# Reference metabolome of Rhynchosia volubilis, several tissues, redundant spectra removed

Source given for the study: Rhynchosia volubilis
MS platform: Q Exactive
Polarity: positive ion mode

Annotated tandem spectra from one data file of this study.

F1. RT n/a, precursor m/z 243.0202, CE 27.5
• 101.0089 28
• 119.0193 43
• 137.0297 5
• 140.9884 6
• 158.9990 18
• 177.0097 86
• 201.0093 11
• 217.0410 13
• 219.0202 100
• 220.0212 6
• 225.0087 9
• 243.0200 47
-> Unassigned.

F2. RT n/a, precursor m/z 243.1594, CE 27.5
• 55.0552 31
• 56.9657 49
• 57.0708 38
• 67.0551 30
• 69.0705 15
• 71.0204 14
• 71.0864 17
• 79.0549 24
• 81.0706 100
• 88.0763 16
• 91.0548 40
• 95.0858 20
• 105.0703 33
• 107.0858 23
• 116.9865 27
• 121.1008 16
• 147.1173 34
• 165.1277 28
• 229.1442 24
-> Likely formula C13H22O4 ([M+H]+, ion C13H23O4+). Confidence 0.94.
Annotated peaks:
229.1442: C12H21O4+ (CH2 lost)
165.1277: C11H17O+ (C2H6O3 lost)
147.1173: C11H15+ (C2H8O4 lost)
121.1008: C9H13+
107.0858: C8H11+
105.0703: C8H9+
95.0858: C7H11+
91.0548: C7H7+
81.0706: C6H9+
79.0549: C6H7+
71.0864: C5H11+
69.0705: C5H9+
67.0551: C5H7+
57.0708: C4H9+
55.0552: C4H7+

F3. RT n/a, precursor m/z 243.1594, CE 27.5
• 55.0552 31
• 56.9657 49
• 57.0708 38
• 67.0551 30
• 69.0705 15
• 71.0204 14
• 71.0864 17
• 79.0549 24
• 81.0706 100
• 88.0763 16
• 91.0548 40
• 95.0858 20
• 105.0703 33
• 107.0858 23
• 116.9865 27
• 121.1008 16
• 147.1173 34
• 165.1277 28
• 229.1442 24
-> Likely formula C13H22O4 ([M+H]+, ion C13H23O4+). Confidence 0.94.
Annotated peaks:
229.1442: C12H21O4+ (CH2 lost)
165.1277: C11H17O+ (C2H6O3 lost)
147.1173: C11H15+ (C2H8O4 lost)
121.1008: C9H13+
107.0858: C8H11+
105.0703: C8H9+
95.0858: C7H11+
91.0548: C7H7+
81.0706: C6H9+
79.0549: C6H7+
71.0864: C5H11+
69.0705: C5H9+
67.0551: C5H7+
57.0708: C4H9+
55.0552: C4H7+

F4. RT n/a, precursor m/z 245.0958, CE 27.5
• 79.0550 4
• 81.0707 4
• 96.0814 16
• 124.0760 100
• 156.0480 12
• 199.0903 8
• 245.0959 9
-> Likely formula C10H16N2O3S ([M+H]+, ion C10H17N2O3S+). Likely class: Carboxylic acids and derivatives. Confidence 0.86.
Possible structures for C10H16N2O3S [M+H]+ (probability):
NC(CSC1CC(=O)N2CCCC12)C(=O)O (in silico) 16%
CCC(C)(O)C(=CC#N)SCC(N)C(=O)O 3%
something else 81%
Annotated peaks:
245.0959: precursor
199.0903: C9H15N2OS+ (CH2O2 lost)
156.0480: C7H10NOS+ (C3H7NO2 lost)
124.0760: C7H10NO+
96.0814: C6H10N+
81.0707: C6H9+
79.0550: C6H7+

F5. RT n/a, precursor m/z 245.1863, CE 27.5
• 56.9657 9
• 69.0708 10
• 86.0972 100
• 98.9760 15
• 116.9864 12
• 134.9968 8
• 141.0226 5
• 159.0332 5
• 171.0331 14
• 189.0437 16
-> Likely formula C12H24N2O3 ([M+H]+, ion C12H25N2O3+). Likely class: Carboxylic acids and derivatives. Confidence 0.97.
Possible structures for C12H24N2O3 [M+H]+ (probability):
Leucylleucine, CC(C)CC(N)C(=O)NC(CC(C)C)C(=O)O 10%
H-Leu-Ile-OH, CCC(C)C(NC(=O)C(N)CC(C)C)C(=O)O 4%
something else 86%
Annotated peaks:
86.0972: C5H12N+
69.0708: C5H9+

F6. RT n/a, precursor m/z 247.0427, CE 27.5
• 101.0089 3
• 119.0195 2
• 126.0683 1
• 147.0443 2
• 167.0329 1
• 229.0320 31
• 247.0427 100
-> Likely formula C7H12O8 ([M+Na]+, ion C7H12NaO8+). Confidence 0.98.
Possible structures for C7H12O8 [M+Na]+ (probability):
2,3,4,5,6-pentahydroxy-7-oxoheptanoic acid, O=CC(O)C(O)C(O)C(O)C(O)C(=O)O 8%
2,3-dihydroxy-3-(3,4,5-trihydroxyoxolan-2-yl)propanoic acid, O=C(O)C(O)C(O)C1OC(O)C(O)C1O 5%
something else 87%
Annotated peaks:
247.0427: precursor
229.0320: C7H10NaO7+ (H2O lost)

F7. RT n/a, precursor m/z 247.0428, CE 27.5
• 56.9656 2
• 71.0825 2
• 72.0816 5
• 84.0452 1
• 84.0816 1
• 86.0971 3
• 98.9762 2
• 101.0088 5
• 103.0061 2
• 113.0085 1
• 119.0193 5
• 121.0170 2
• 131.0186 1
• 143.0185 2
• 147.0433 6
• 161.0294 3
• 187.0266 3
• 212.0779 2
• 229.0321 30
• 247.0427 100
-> Not annotated.

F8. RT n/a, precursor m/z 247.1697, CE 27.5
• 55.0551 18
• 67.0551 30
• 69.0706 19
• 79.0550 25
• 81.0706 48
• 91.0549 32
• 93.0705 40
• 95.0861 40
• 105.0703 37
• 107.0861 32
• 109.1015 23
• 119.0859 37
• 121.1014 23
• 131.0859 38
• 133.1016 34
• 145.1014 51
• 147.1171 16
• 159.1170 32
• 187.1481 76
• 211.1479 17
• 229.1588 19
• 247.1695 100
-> Composition C16H23O2+; not identified further. Confidence 1.00.
Annotated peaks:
247.1695: precursor
229.1588: C16H21O+ (H2O lost)
211.1479: C16H19+ (2 H2O lost)
187.1481: C14H19+ (C2H4O2 lost)
159.1170: C12H15+ (C4H8O2 lost)
147.1171: C11H15+
145.1014: C11H13+
133.1016: C10H13+
131.0859: C10H11+
121.1014: C9H13+
119.0859: C9H11+
109.1015: C8H13+
107.0861: C8H11+
105.0703: C8H9+
95.0861: C7H11+
93.0705: C7H9+
91.0549: C7H7+
81.0706: C6H9+
79.0550: C6H7+
69.0706: C5H9+
67.0551: C5H7+
55.0551: C4H7+

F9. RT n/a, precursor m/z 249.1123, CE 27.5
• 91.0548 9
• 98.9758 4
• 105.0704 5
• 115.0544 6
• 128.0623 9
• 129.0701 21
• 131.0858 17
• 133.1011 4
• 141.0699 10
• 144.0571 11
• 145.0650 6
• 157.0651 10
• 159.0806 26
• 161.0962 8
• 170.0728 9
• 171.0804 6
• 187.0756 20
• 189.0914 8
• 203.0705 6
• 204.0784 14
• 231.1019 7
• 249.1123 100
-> Composition C14H17O4+; not identified further. Confidence 1.00.
Annotated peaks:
249.1123: precursor
231.1019: C14H15O3+ (H2O lost)
204.0784: C12H12O3+•
203.0705: C12H11O3+ (C2H6O lost)
189.0914: C12H13O2+ (C2H4O2 lost)
187.0756: C12H11O2+ (C2H6O2 lost)
171.0804: C12H11O+ (C2H6O3 lost)
170.0728: C12H10O+•
161.0962: C11H13O+ (C3H4O3 lost)
159.0806: C11H11O+ (C3H6O3 lost)
157.0651: C11H9O+ (C3H8O3 lost)
145.0650: C10H9O+
144.0571: C10H8O+•
141.0699: C11H9+
133.1011: C10H13+
131.0858: C10H11+
129.0701: C10H9+
128.0623: C10H8+•
115.0544: C9H7+
105.0704: C8H9+
91.0548: C7H7+

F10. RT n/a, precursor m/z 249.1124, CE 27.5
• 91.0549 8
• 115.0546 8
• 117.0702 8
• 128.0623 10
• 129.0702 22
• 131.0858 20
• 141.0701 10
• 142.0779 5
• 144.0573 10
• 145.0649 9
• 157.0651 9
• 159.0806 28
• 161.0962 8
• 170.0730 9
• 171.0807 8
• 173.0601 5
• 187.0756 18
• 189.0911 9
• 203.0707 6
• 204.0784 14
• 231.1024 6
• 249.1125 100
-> Composition C14H17O4+; not identified further. Confidence 1.00.
Annotated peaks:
249.1125: precursor
231.1024: C14H15O3+ (H2O lost)
204.0784: C12H12O3+•
203.0707: C12H11O3+ (C2H6O lost)
189.0911: C12H13O2+ (C2H4O2 lost)
187.0756: C12H11O2+ (C2H6O2 lost)
173.0601: C11H9O2+ (C3H8O2 lost)
171.0807: C12H11O+ (C2H6O3 lost)
170.0730: C12H10O+•
161.0962: C11H13O+ (C3H4O3 lost)
159.0806: C11H11O+ (C3H6O3 lost)
157.0651: C11H9O+ (C3H8O3 lost)
145.0649: C10H9O+
144.0573: C10H8O+•
142.0779: C11H10+•
141.0701: C11H9+
131.0858: C10H11+
129.0702: C10H9+
128.0623: C10H8+•
117.0702: C9H9+
115.0546: C9H7+
91.0549: C7H7+

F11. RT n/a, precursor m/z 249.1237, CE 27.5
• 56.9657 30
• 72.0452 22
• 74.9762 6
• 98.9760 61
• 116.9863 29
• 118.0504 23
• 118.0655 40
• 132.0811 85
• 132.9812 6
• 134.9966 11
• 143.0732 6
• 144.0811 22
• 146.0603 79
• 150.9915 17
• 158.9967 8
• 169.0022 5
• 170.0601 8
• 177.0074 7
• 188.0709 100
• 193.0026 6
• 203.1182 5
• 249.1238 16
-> Likely formula C13H16N2O3 ([M+H]+, ion C13H17N2O3+). Confidence 0.95.
Possible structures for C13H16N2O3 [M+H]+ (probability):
O=C(O)C(Cc1c[nH]c2ccccc12)NCCO (in silico) 21%
something else 79%
Annotated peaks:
249.1238: precursor
203.1182: C12H15N2O+ (CH2O2 lost)
188.0709: C11H10NO2+ (C2H7NO lost)
170.0601: C11H8NO+ (C2H9NO2 lost)
146.0603: C9H8NO+
144.0811: C10H10N+
132.0811: C9H10N+
118.0655: C8H8N+
118.0504: C4H8NO3+
72.0452: C3H6NO+

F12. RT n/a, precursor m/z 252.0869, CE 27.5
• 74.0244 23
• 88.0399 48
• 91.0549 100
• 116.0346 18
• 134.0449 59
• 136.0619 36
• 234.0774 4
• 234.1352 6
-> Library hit: Phenylacetylaspartic acid; C12H13NO5; [M+H]+; O=C(O)CC(NC(=O)Cc1ccccc1)C(=O)O. Class: Carboxylic acids and derivatives.
Annotated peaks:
234.0774: C12H12NO4+ (H2O lost)
134.0449: C4H8NO4+ (piece *NC(CC(=O)O)C(=O)O)
116.0346: C4H6NO3+
91.0549: C7H7+ benzyl/tropylium
88.0399: C3H6NO2+
74.0244: C2H4NO2+

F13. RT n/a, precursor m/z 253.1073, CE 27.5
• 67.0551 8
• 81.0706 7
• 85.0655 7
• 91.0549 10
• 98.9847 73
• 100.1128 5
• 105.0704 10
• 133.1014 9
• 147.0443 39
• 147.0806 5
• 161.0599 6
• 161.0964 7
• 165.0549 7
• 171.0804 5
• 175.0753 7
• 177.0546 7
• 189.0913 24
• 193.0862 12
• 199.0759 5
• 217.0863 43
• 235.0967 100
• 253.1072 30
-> Likely formula C13H16O5 ([M+H]+, ion C13H17O5+). Confidence 0.94.
Annotated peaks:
253.1072: precursor
235.0967: C13H15O4+ (H2O lost)
217.0863: C13H13O3+ (2 H2O lost)
199.0759: C13H11O2+ (3 H2O lost)
193.0862: C11H13O3+ (C2H4O2 lost)
189.0913: C12H13O2+ (CH2O2 + H2O lost)
177.0546: C10H9O3+ (C3H8O2 lost)
175.0753: C11H11O2+ (C2H6O3 lost)
171.0804: C12H11O+ (CH6O4 lost)
165.0549: C9H9O3+ (C4H8O2 lost)
161.0964: C11H13O+ (C2H4O4 lost)
161.0599: C10H9O2+ (C3H8O3 lost)
147.0806: C10H11O+
147.0443: C9H7O2+
133.1014: C10H13+
105.0704: C8H9+
91.0549: C7H7+
85.0655: C5H9O+
81.0706: C6H9+
67.0551: C5H7+

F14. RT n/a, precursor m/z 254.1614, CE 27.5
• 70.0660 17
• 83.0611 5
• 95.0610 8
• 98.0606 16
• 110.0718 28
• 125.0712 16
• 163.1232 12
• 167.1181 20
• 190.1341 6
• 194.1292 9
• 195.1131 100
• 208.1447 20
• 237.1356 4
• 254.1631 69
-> Composition C11H20N5O2+; not identified further. Likely class: Carboxylic acids and derivatives. Confidence 1.00.
Annotated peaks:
254.1631: precursor
237.1356: C11H17N4O2+ (NH3 lost)
195.1131: C10H15N2O2+ (CH5N3 lost)
194.1292: C10H16N3O+ (CH4N2O lost)
167.1181: C9H15N2O+ (C2H5N3O lost)
163.1232: C10H15N2+ (CH5N3O2 lost)
125.0712: C6H9N2O+
110.0718: C5H8N3+
98.0606: C5H8NO+
95.0610: C5H7N2+
83.0611: C4H7N2+
70.0660: C4H8N+

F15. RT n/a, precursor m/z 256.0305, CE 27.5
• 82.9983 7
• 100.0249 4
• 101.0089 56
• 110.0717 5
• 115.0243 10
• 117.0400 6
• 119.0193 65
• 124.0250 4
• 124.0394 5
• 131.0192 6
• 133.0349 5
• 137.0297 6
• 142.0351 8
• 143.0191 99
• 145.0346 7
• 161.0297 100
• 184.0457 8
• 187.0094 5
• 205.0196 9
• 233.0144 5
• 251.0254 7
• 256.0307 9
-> No annotation.

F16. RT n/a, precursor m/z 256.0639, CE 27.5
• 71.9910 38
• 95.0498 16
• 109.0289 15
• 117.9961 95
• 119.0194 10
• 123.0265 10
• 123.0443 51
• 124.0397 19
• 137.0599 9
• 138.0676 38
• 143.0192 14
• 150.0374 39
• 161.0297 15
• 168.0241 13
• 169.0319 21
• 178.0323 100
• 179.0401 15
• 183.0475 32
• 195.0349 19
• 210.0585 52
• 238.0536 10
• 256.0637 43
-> Likely formula C11H13NO4S ([M+H]+, ion C11H14NO4S+). Confidence 0.80.
Annotated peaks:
256.0637: precursor
238.0536: C11H12NO3S+ (H2O lost)
210.0585: C10H12NO2S+ (CH2O2 lost)
195.0349: C9H9NO2S+•
183.0475: C9H11O2S+ (C2H3NO2 lost)
179.0401: C9H9NOS+•
178.0323: C9H8NOS+ (C2H6O3 lost)
169.0319: C8H9O2S+ (C3H5NO2 lost)
168.0241: C8H8O2S+•
161.0297: C9H7NS+•
150.0374: C8H8NS+
138.0676: C8H10O2+•
137.0599: C8H9O2+
124.0397: C6H6NO2+
123.0443: C7H7O2+
123.0265: C7H7S+
117.9961: C3H4NO2S+
109.0289: C6H5O2+
95.0498: C6H7O+
71.9910: C2H2NS+

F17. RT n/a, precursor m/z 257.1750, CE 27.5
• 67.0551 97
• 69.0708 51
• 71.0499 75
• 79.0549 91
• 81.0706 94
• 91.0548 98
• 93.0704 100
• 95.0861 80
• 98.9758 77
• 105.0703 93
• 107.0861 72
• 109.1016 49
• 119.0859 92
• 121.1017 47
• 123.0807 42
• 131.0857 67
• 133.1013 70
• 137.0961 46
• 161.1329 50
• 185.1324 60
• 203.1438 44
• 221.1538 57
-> Likely formula C14H24O4 ([M+H]+, ion C14H25O4+). Confidence 0.98.
Annotated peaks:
221.1538: C14H21O2+ (2 H2O lost)
203.1438: C14H19O+ (3 H2O lost)
185.1324: C14H17+ (H8O4 lost)
161.1329: C12H17+ (C2H8O4 lost)
137.0961: C9H13O+
133.1013: C10H13+
131.0857: C10H11+
123.0807: C8H11O+
121.1017: C9H13+
119.0859: C9H11+
109.1016: C8H13+
107.0861: C8H11+
105.0703: C8H9+
95.0861: C7H11+
93.0704: C7H9+
91.0548: C7H7+
81.0706: C6H9+
79.0549: C6H7+
71.0499: C4H7O+
69.0708: C5H9+
67.0551: C5H7+

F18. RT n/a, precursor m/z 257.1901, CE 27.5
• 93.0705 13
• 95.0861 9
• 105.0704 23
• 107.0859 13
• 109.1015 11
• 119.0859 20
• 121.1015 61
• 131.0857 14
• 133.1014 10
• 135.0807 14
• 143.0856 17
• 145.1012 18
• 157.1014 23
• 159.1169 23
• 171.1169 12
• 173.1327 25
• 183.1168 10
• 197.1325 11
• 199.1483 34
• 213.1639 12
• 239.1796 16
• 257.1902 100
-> Composition C18H25O+; not identified further. Likely class: Prenol lipids. Confidence 1.00.
Annotated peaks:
257.1902: precursor
239.1796: C18H23+ (H2O lost)
213.1639: C16H21+ (C2H4O lost)
199.1483: C15H19+ (C3H6O lost)
197.1325: C15H17+ (C3H8O lost)
183.1168: C14H15+ (C4H10O lost)
173.1327: C13H17+ (C5H8O lost)
171.1169: C13H15+ (C5H10O lost)
159.1169: C12H15+ (C6H10O lost)
157.1014: C12H13+
145.1012: C11H13+
143.0856: C11H11+
135.0807: C9H11O+
133.1014: C10H13+
131.0857: C10H11+
121.1015: C9H13+
119.0859: C9H11+
109.1015: C8H13+
107.0859: C8H11+
105.0704: C8H9+
95.0861: C7H11+
93.0705: C7H9+

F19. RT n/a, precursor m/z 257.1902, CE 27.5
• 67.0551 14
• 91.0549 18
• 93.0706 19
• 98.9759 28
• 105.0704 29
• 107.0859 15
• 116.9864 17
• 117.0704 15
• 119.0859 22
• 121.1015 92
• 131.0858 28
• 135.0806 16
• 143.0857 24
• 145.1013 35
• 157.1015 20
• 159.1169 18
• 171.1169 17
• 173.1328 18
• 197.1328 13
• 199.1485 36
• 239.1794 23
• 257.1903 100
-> Composition C18H25O+; not identified further. Likely class: Prenol lipids. Confidence 1.00.
Annotated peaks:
257.1903: precursor
239.1794: C18H23+ (H2O lost)
199.1485: C15H19+ (C3H6O lost)
197.1328: C15H17+ (C3H8O lost)
173.1328: C13H17+ (C5H8O lost)
171.1169: C13H15+ (C5H10O lost)
159.1169: C12H15+ (C6H10O lost)
157.1015: C12H13+
145.1013: C11H13+
143.0857: C11H11+
135.0806: C9H11O+
131.0858: C10H11+
121.1015: C9H13+
119.0859: C9H11+
117.0704: C9H9+
107.0859: C8H11+
105.0704: C8H9+
93.0706: C7H9+
91.0549: C7H7+
67.0551: C5H7+

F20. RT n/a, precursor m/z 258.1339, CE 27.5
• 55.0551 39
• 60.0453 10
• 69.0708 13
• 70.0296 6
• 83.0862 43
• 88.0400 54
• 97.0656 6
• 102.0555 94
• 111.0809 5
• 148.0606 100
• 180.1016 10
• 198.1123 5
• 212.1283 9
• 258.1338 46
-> Composition C12H20NO5+; not identified further. Confidence 1.00.
Annotated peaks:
258.1338: precursor
212.1283: C11H18NO3+ (CH2O2 lost)
198.1123: C10H16NO3+ (C2H4O2 lost)
180.1016: C10H14NO2+ (C2H6O3 lost)
148.0606: C5H10NO4+
111.0809: C7H11O+
102.0555: C4H8NO2+
97.0656: C6H9O+
88.0400: C3H6NO2+
83.0862: C6H11+
70.0296: C3H4NO+
69.0708: C5H9+
60.0453: C2H6NO+
55.0551: C4H7+

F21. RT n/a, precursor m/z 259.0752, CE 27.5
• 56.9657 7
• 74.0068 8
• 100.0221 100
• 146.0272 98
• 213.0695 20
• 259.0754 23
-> Composition C10H15N2O4S+; not identified further. Likely class: Carboxylic acids and derivatives. Confidence 0.99.
Annotated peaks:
259.0754: precursor
213.0695: C9H13N2O2S+ (CH2O2 lost)
146.0272: C5H8NO2S+
100.0221: C4H6NS+
74.0068: C2H4NS+

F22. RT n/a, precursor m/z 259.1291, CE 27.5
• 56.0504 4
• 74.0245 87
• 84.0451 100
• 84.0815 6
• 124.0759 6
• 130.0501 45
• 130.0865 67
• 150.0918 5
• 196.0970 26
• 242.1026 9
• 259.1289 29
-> Likely formula C11H18N2O5 ([M+H]+, ion C11H19N2O5+). Likely class: Carboxylic acids and derivatives. Confidence 0.90.
Possible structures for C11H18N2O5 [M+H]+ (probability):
C=C(C)CC(NC(=O)CCC(N)C(=O)O)C(=O)O (in silico) 12%
something else 88%
Annotated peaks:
259.1289: precursor
242.1026: C11H16NO5+ (NH3 lost)
196.0970: C10H14NO3+ (CH5NO2 lost)
150.0918: C9H12NO+
130.0865: C6H12NO2+
130.0501: C5H8NO3+
124.0759: C7H10NO+
84.0815: C5H10N+
84.0451: C4H6NO+
74.0245: C2H4NO2+
56.0504: C3H6N+

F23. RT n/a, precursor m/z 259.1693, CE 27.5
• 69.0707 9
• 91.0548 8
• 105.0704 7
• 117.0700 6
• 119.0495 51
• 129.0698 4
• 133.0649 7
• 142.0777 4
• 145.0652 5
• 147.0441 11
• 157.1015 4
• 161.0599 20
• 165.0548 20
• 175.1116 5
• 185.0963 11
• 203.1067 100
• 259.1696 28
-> Composition C17H23O2+; not identified further. Confidence 1.00.
Possible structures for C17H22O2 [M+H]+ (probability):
3,5-Diprenyl-4-hydroxybenzaldehyde, CC(C)=CCc1cc(C=O)cc(CC=C(C)C)c1O 17%
something else 83%
Annotated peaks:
259.1696: precursor
203.1067: C13H15O2+ (C4H8 lost)
185.0963: C13H13O+ (C4H10O lost)
175.1116: C12H15O+ (C5H8O lost)
161.0599: C10H9O2+ (C7H14 lost)
157.1015: C12H13+
147.0441: C9H7O2+
145.0652: C10H9O+
133.0649: C9H9O+
129.0698: C10H9+
119.0495: C8H7O+
117.0700: C9H9+
105.0704: C8H9+
91.0548: C7H7+
69.0707: C5H9+

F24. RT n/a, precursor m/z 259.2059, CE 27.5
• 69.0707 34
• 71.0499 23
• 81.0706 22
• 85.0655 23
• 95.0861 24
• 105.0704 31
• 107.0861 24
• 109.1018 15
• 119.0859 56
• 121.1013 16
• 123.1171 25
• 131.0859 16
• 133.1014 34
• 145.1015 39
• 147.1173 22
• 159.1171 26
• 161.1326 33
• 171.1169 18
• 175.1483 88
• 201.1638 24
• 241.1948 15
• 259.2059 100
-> Composition C18H27O+; not identified further. Confidence 1.00.
Annotated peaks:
259.2059: precursor
241.1948: C18H25+ (H2O lost)
201.1638: C15H21+ (C3H6O lost)
175.1483: C13H19+ (C5H8O lost)
171.1169: C13H15+ (C5H12O lost)
161.1326: C12H17+ (C6H10O lost)
159.1171: C12H15+
147.1173: C11H15+
145.1015: C11H13+
133.1014: C10H13+
131.0859: C10H11+
123.1171: C9H15+
121.1013: C9H13+
119.0859: C9H11+
109.1018: C8H13+
107.0861: C8H11+
105.0704: C8H9+
95.0861: C7H11+
85.0655: C5H9O+
81.0706: C6H9+
71.0499: C4H7O+
69.0707: C5H9+

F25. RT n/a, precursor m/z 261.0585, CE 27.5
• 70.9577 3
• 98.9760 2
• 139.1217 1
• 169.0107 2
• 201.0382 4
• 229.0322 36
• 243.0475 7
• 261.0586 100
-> Likely formula C8H14O8 ([M+Na]+, ion C8H14NaO8+). Confidence 0.96.
Annotated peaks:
261.0586: precursor
243.0475: C8H12NaO7+ (H2O lost)
229.0322: C7H10NaO7+ (CH4O lost)
201.0382: C6H10NaO6+ (C2H4O2 lost)
169.0107: C5H6NaO5+ (C3H8O3 lost)
